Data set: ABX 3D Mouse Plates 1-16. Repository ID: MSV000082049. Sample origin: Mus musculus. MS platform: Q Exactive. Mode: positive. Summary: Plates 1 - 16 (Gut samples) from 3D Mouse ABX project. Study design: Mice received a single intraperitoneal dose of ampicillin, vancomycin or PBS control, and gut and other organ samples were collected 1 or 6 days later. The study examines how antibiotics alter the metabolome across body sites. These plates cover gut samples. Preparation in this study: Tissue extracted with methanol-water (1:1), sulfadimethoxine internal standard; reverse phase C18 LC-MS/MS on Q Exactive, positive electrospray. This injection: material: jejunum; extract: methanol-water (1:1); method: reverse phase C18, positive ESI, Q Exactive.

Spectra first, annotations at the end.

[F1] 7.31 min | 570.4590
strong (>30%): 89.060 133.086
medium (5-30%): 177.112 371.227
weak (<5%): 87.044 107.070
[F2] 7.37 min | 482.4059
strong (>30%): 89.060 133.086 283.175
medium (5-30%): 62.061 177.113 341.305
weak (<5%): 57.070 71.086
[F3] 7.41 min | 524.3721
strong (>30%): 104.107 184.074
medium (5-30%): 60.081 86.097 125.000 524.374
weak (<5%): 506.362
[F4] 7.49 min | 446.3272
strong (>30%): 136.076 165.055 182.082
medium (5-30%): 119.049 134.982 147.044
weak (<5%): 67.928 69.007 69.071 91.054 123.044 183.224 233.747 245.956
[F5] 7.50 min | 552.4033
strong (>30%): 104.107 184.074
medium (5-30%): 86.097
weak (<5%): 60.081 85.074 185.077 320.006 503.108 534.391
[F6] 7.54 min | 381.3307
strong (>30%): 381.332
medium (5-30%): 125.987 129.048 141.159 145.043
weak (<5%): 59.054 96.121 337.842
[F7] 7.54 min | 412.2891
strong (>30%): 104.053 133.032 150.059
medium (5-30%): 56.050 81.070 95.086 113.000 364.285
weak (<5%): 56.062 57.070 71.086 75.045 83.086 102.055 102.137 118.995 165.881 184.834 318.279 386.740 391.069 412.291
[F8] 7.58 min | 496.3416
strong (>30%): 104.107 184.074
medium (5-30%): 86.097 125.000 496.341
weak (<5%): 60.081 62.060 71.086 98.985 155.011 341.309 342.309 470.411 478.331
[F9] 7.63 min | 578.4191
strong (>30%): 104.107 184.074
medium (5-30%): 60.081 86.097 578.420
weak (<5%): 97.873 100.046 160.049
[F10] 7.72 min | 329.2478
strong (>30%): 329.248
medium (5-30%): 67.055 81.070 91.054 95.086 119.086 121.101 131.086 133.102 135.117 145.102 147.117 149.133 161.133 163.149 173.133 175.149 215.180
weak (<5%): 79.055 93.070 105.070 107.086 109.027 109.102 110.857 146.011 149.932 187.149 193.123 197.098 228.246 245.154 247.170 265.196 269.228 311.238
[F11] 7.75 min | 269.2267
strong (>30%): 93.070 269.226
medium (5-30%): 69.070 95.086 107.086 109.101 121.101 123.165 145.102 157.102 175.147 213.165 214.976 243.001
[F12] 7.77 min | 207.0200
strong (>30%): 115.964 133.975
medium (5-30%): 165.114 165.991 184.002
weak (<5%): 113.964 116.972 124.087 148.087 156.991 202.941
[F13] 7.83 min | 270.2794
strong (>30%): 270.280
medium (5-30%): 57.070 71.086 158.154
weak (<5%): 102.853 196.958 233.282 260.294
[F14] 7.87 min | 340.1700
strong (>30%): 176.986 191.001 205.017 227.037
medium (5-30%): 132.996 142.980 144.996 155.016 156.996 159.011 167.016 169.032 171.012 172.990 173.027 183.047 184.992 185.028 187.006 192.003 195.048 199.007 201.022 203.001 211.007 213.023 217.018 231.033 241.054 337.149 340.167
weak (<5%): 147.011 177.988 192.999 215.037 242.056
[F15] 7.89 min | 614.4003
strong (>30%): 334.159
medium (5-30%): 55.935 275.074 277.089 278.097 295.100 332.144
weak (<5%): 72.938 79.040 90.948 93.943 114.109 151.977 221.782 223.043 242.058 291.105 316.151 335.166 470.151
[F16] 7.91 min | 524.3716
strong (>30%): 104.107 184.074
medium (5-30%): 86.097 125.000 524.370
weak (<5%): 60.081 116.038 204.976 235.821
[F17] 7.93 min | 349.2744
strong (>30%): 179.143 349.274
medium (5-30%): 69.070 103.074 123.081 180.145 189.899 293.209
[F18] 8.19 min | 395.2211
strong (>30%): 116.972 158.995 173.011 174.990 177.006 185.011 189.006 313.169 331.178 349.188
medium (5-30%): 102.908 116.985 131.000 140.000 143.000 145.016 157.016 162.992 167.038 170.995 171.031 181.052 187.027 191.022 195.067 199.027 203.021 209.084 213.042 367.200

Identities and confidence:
F1 (570.4590): Likely formula C29H60O9 ([M+NH4]+, ion C29H64NO9+). Class: Organooxygen compounds.
Candidates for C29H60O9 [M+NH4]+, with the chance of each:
  CCCCCCCCCCCC(C)OCCOCCOCCOCCOCCOCCOCCOCCO 0.26
  CCCCCCCCCCCCCOCCOCCOCCOCCOCCOCCOCCOCCO 0.14
  CCCCCCCCCCC(CC)OCCOCCOCCOCCOCCOCCOCCOCCO (in silico) 0.04
  CCCCCCC(CCCCCC)OCCOCCOCCOCCOCCOCCOCCOCCO (in silico) 0.03
  not listed 0.53
F2 (482.4059): Likely formula C25H52O7 ([M+NH4]+, ion C25H56NO7+). Class: Organooxygen compounds. (p = 0.91).
Candidates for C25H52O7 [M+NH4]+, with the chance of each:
  CCCCCCCCCCCCCOCCOCCOCCOCCOCCOCCO 0.28
  CCCCCCCCCCCC(C)OCCOCCOCCOCCOCCOCCO (in silico) 0.06
  not listed 0.66
F3 (524.3721): lysophosphatidylcholine; LPC 18:0; C26H54NO7P; [M+H]+.
F4 (446.3272): Composition C27H44NO4+; not identified further. Class: Carboxylic acids and derivatives.
F5 (552.4033): Fragments are those of a lysophosphatidylcholine. Mass fits LPC 20:0, C28H58NO7P, as [M+H]+.
F6 (381.3307): Not annotated.
F7 (412.2891): Peaks explained: 364.285 C22H38NO3+, 150.059 C5H12NO2S+, 133.032 C5H9O2S+, 104.053 C4H10NS+. Likely formula C23H41NO3S ([M+H]+, ion C23H42NO3S+). Class: Carboxylic acids and derivatives. (p = 0.97)
F8 (496.3416): Fragments are those of a lysophosphatidylcholine. Mass fits LPC 16:0, C24H50NO7P, as [M+H]+.
F9 (578.4191): Assigned ions: 184.074 C5H15NO4P+, 104.107 C5H14NO+, 86.097 C5H12N+, 60.081 C3H10N+. Fragments are those of a lysophosphatidylcholine. Mass fits LPC 22:1, C30H60NO7P, as [M+H]+. The chain is known only by its carbons and double bonds.
F10 (329.2478): Composition C22H33O2+; not identified further. Class: Fatty Acyls.
F11 (269.2267): Composition C20H29+; not identified further.
F12 (207.0200): Not annotated.
F13 (270.2794): Likely formula C17H35NO ([M+H]+, ion C17H36NO+).
Candidates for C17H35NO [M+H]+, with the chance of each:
  N,N-bis(2-ethylhexyl)formamide, CCCCC(CC)CN(C=O)CC(CC)CCCC 0.28
  N,N-dioctylformamide, CCCCCCCCN(C=O)CCCCCCCC 0.06
  N-octylnonanamide, CCCCCCCCNC(=O)CCCCCCCC 0.04
  not listed 0.62
F14 (340.1700): No confident match or formula.
F15 (614.4003): No confident match or formula.
F16 (524.3716): lysophosphatidylcholine; LPC 18:0; C26H54NO7P; [M+H]+.
F17 (349.2744): Likely formula C22H36O3 ([M+H]+, ion C22H37O3+).
Candidates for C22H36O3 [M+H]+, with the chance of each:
  12,15-Epoxy-13,14-dimethyleicosa-10,12,14-trienoic acid, CCCCCc1oc(C=CCCCCCCCCC(=O)O)c(C)c1C 0.50
  10-(4-octylfuran-3-yl)dec-8-enoic acid, CCCCCCCCc1cocc1CC=CCCCCCCC(=O)O 0.04
  not listed 0.46
F18 (395.2211): No annotation.
